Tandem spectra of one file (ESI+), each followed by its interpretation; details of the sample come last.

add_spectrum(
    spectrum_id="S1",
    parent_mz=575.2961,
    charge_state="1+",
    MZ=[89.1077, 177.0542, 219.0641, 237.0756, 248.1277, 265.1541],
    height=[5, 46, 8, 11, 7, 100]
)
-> No confident match or formula. It comes off at 422 s.

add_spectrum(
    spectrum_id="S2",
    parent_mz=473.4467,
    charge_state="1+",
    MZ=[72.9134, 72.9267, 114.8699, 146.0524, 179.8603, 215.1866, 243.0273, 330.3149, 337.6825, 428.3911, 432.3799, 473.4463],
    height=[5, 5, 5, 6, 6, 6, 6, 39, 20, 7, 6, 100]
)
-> Not annotated. It comes off at 422 s.

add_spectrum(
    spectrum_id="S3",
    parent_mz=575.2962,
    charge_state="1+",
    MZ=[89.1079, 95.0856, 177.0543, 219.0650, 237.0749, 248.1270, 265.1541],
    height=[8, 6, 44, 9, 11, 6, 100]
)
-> Unassigned. It comes off at 423 s.

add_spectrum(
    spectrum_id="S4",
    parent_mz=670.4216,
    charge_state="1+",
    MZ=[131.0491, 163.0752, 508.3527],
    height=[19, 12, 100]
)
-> No confident match or formula. It comes off at 425 s.

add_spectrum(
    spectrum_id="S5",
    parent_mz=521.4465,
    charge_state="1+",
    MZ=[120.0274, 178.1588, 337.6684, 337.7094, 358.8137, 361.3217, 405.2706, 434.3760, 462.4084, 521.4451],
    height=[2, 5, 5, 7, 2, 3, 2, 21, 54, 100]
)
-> Unknown. It comes off at 430 s.

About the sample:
Species: Sarcococca ruscifolia
MS platform: Orbitrap Fusion
Material: stem
Setting: botanical garden, adult live plants
Dataset: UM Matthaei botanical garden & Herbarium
Keywords: Plant peptides
MassIVE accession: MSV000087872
